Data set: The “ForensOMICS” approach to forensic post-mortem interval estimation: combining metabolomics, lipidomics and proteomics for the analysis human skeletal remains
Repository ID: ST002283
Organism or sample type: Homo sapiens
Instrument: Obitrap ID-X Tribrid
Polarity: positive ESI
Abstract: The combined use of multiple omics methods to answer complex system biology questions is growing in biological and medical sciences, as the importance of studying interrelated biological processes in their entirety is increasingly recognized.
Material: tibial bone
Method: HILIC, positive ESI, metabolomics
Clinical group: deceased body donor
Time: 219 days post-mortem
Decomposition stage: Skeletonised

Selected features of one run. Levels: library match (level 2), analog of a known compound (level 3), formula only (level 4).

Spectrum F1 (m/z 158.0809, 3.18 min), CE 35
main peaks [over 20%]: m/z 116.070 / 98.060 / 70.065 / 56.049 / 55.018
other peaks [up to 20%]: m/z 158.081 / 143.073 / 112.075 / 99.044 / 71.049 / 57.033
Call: The ion is C7H12NO3+. Estimated probability 1.00.
Annotated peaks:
  55.018: C3H3O+ (C4H9NO2 lost)
  56.049: C3H6N+ (C4H6O3 lost)
  57.033: C3H5O+ (C4H7NO2 lost)
  70.065: C4H8N+ (C3H4O3 lost)
  98.060: C5H8NO+ (C2H4O2 lost)
  99.044: C5H7O2+ (C2H5NO lost)
  112.075: C6H10NO+ (CH2O2 lost)
  116.070: C5H10NO2+ (C2H2O lost)
  158.081: C7H12NO3+ precursor

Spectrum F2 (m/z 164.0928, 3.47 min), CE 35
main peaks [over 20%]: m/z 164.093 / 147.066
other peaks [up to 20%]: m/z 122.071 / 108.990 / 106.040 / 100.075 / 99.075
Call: C7H10N5+; most likely C7H9N5 as [M+H]+. No structure assigned. Estimated probability 0.93.
Structure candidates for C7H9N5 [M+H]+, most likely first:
  2,9-dimethylpurin-6-amine, Cc1nc(N)c2ncn(C)c2n1 (0.08)
  1,6-dimethylpyrazolo[3,4-d]pyrimidin-4-amine, Cc1nc(N)c2cnn(C)c2n1 (0.05)
  other (0.87)
Annotated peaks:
  106.040: C5H4N3+ (C2H6N2 lost)
  122.071: C6H8N3+ (CH2N2 lost)
  147.066: C7H7N4+ (NH3 lost)
  164.093: C7H10N5+ precursor

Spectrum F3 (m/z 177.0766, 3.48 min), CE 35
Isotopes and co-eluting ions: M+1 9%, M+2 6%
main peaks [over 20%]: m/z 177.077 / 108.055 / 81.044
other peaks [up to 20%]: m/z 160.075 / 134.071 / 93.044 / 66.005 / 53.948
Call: The ion is C8H9N4O+. Estimated probability 0.99.
Annotated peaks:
  81.044: C4H5N2+ (C4H4N2O lost)
  93.044: C5H5N2+ (C3H4N2O lost)
  108.055: C5H6N3+ (C3H3NO lost)
  134.071: C7H8N3+ (HNCO lost)
  177.077: C8H9N4O+ precursor

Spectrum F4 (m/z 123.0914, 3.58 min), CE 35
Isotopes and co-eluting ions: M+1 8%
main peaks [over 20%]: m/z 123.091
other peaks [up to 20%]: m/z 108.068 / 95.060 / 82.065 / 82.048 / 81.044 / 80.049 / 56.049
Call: The ion is C7H11N2+. Estimated probability 1.00.
Annotated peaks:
  56.049: C3H6N+ (C4H5N lost)
  80.049: C5H6N+ (C2H5N lost)
  81.044: C4H5N2+ (C3H6 lost)
  82.065: C5H8N+ (C2H3N lost)
  95.060: C5H7N2+ (C2H4 lost)
  108.068: C6H8N2+•
  123.091: C7H11N2+ precursor

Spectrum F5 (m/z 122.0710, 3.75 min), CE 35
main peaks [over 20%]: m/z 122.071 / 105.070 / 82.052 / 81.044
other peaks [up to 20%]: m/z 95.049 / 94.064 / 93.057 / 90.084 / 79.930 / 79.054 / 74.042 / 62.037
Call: The ion is C6H8N3+. Estimated probability 1.00.
Annotated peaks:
  81.044: C4H5N2+ (C2H3N lost)
  122.071: C6H8N3+ precursor

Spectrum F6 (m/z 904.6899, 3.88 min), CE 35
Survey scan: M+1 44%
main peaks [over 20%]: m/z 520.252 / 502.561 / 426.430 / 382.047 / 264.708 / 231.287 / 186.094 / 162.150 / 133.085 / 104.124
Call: Unknown.

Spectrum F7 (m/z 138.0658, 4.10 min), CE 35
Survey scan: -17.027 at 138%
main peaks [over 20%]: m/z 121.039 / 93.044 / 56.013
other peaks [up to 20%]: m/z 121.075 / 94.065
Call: The ion is C6H8N3O+. Estimated probability 1.00.
Annotated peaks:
  56.013: C2H2NO+ (C4H6N2 lost)
  93.044: C5H5N2+ (CH3NO lost)
  121.039: C6H5N2O+ (NH3 lost)

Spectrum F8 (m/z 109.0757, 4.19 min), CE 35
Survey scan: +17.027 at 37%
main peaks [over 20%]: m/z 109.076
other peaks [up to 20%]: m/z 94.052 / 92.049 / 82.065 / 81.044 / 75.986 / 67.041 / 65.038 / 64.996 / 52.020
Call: The ion is C6H9N2+. Estimated probability 1.00.
Annotated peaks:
  65.038: C5H5+ (CH4N2 lost)
  81.044: C4H5N2+ (C2H4 lost)
  82.065: C5H8N+ (HCN lost)
  92.049: C6H6N+ (NH3 lost)
  94.052: C5H6N2+•
  109.076: C6H9N2+ precursor

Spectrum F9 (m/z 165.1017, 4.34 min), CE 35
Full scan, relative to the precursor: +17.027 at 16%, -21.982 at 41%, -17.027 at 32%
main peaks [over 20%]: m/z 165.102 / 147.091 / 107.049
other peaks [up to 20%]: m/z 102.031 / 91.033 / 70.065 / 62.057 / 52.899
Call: The ion is C9H13N2O+. Estimated probability 0.93.
Structure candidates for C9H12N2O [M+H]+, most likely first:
  2-hydroxy-N'-methyl-2-phenylethanimidamide, CN=C(N)C(O)c1ccccc1 (0.08)
  3-hydroxy-3-phenylpropanimidamide, N=C(N)CC(O)c1ccccc1 (0.05)
  other (0.87)
Annotated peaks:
  70.065: C4H8N+ (C5H5NO lost)
  107.049: C7H7O+ (C2H6N2 lost)
  147.091: C9H11N2+ (H2O lost)
  165.102: C9H13N2O+ precursor

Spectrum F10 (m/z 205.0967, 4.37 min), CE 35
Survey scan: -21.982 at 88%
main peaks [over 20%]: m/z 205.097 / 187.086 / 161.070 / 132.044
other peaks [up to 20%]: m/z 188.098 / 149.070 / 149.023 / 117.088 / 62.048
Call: The ion is C11H13N2O2+. Estimated probability 1.00.
Annotated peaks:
  132.044: C8H6NO+ (C3H7NO lost)
  149.070: C8H9N2O+ (C3H4O lost)
  161.070: C9H9N2O+ (C2H4O lost)
  187.086: C11H11N2O+ (H2O lost)
  205.097: C11H13N2O2+ precursor

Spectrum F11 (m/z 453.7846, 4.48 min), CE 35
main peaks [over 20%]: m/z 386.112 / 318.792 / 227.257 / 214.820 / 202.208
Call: Unknown.

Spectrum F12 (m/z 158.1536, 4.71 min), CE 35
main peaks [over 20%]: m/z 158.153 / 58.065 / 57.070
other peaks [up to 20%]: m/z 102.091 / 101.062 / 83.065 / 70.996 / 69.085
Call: The ion is C9H20NO+. Estimated probability 0.99.
Structure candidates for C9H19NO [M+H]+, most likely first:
  2,2,6,6-Tetramethyl-4-piperidinol, CC1(C)CC(O)CC(C)(C)N1 (0.29)
  other (0.71)
Annotated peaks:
  57.070: C4H9+ (C5H11NO lost)
  58.065: C3H8N+ (C6H12O lost)
  102.091: C5H12NO+ (C4H8 lost)
  158.153: C9H20NO+ precursor

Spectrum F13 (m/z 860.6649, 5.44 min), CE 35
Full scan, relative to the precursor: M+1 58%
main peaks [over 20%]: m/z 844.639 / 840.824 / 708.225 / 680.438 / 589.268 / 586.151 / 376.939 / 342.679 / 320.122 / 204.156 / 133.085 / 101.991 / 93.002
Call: No confident match or formula.

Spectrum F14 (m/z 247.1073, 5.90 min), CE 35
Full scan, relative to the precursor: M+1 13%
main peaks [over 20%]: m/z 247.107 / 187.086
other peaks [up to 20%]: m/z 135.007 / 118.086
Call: Best ion formula, uncertain: C13H15N2O3+. Estimated probability 0.86.
Annotated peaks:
  187.086: C11H11N2O+ (C2H4O2 lost)
  247.107: C13H15N2O3+ precursor

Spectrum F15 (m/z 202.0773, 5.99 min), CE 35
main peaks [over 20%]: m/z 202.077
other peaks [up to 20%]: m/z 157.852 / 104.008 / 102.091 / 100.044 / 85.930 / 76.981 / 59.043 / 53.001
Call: No confident match or formula.

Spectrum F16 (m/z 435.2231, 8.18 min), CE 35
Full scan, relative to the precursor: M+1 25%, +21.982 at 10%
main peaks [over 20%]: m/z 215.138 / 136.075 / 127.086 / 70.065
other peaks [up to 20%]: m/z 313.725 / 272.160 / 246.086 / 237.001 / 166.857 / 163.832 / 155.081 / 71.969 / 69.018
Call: C21H31N4O6+; most likely C21H30N4O6 as [M+H]+. No structure assigned. Estimated probability 0.92.
Structure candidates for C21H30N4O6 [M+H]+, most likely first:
  CC(C)C(NC(=O)C1CCCN1C(=O)C(Cc1ccc(O)cc1)NC(=O)CN)C(=O)O (in silico) (0.21)
  other (0.79)
Annotated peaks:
  70.065: C4H8N+
  127.086: C6H11N2O+
  136.075: C8H10NO+
  155.081: C7H11N2O2+
  215.138: C10H19N2O3+
  246.086: C12H12N3O3+ (C9H19NO3 lost)
  272.160: C12H22N3O4+ (C9H9NO2 lost)

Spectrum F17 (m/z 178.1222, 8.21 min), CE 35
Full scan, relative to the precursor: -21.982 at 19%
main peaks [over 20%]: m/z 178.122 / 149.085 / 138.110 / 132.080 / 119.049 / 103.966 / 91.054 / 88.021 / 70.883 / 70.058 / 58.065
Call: The ion is C11H16NO+. Estimated probability 0.97.
Annotated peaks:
  58.065: C3H8N+ (C8H8O lost)
  91.054: C7H7+ (C4H9NO lost)
  119.049: C8H7O+ (C3H9N lost)
  132.080: C9H10N+ (C2H6O lost)
  178.122: C11H16NO+ precursor

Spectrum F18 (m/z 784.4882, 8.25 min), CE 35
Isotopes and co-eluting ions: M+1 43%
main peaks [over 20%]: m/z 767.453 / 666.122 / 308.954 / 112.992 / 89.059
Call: Not annotated.

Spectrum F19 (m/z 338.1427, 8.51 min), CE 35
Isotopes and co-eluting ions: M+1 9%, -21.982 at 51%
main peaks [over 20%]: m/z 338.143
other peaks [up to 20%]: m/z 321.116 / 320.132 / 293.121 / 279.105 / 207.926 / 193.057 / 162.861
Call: C12H21N5NaO5+; most likely C12H21N5O5 as [M+Na]+. No structure assigned. Estimated probability 0.96.
Structure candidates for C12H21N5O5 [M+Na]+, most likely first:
  N2-Acetyl-glutaminyl-glutamamide, CC(=O)NC(CCC(N)=O)C(=O)NC(CCC(N)=O)C(N)=O (0.38)
  other (0.62)
Annotated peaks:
  193.057: C7H10N2NaO3+ (C5H11N3O2 lost)
  279.105: C10H16N4NaO4+ (C2H5NO lost)
  293.121: C11H18N4NaO4+ (CH3NO lost)
  320.132: C12H19N5NaO4+ (H2O lost)
  321.116: C12H18N4NaO5+ (NH3 lost)
  338.143: C12H21N5NaO5+ precursor

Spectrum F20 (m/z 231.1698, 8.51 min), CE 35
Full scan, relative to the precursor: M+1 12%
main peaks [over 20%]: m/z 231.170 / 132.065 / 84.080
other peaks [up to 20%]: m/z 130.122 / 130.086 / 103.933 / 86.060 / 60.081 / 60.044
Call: The ion is C11H23N2O3+. Estimated probability 0.97.
Structure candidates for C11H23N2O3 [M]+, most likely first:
  (5-acetamido-5-carboxypentyl)-trimethylazanium, CC(=O)NC(CCCC[N+](C)(C)C)C(=O)O (0.30)
  other (0.70)
Annotated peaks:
  60.044: C2H6NO+ (C9H17NO2 lost)
  60.081: C3H10N+ (C8H13NO3 lost)
  84.080: C5H10N+ (C6H13NO3 lost)
  86.060: C4H8NO+ (C7H15NO2 lost)
  130.086: C6H12NO2+ (C5H11NO lost)
  130.122: C7H16NO+ (C4H7NO2 lost)
  132.065: C5H10NO3+ (C6H13N lost)
  231.170: C11H23N2O3+ precursor

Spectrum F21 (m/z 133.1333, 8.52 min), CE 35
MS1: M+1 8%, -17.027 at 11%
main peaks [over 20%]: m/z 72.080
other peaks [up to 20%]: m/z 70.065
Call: The ion is C6H17N2O+. Likely class: Organonitrogen compounds. Estimated probability 1.00.
Annotated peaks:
  70.065: C4H8N+ (C2H9NO lost)
  72.080: C4H10N+ (C2H7NO lost)

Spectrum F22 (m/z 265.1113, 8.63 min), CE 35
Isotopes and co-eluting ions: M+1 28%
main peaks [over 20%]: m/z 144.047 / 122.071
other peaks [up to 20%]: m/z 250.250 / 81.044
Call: The ion is C12H17N4OS+. Estimated probability 1.00.
Annotated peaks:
  81.044: C4H5N2+ (C8H12N2OS lost)
  122.071: C6H8N3+ (C6H9NOS lost)
  144.047: C6H10NOS+ (C6H7N3 lost)

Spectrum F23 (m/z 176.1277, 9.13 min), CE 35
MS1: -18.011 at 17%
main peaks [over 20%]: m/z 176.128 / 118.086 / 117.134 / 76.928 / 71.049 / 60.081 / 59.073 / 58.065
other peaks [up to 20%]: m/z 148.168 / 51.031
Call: The ion is C8H18NO3+. Estimated probability 1.00.
Annotated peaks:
  58.065: C3H8N+ (C5H10O3 lost)
  60.081: C3H10N+ (C5H8O3 lost)
  71.049: C4H7O+ (C4H11NO2 lost)
  118.086: C5H12NO2+ (C3H6O lost)
  176.128: C8H18NO3+ precursor

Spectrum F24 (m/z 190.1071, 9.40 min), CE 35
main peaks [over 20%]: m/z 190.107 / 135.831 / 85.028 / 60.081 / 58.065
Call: The ion is C8H16NO4+. Estimated probability 1.00.
Annotated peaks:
  58.065: C3H8N+ (C5H8O4 lost)
  60.081: C3H10N+ (C5H6O4 lost)
  85.028: C4H5O2+ (C4H11NO2 lost)
  190.107: C8H16NO4+ precursor

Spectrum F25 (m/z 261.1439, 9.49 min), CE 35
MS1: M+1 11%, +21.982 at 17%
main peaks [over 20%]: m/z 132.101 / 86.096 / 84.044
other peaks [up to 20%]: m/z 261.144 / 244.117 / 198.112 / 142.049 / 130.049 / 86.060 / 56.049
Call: C11H20N2O5, seen as [M+H]+. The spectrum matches gamma-Glutamylleucine, C(C)(C)CC(N=C(O)CCC(N)C(=O)O)C(=O)O (MSI level 2). Regioisomers cannot be ruled out by MS2.
Annotated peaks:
  56.049: C3H6N+
  84.044: C4H6NO+ (C7H15NO4 lost)
  86.060: C4H8NO+ (C7H13NO4 lost)
  86.096: C5H12N+ (C6H9NO5 lost)
  130.049: C5H8NO3+ (C6H13NO2 lost)
  132.101: C6H14NO2+ (C5H7NO3 lost)
  142.049: C6H8NO3+ (C5H13NO2 lost)
  198.112: C10H16NO3+ (CH5NO2 lost)
  244.117: C11H18NO5+ (NH3 lost)
  261.144: C11H21N2O5+ precursor
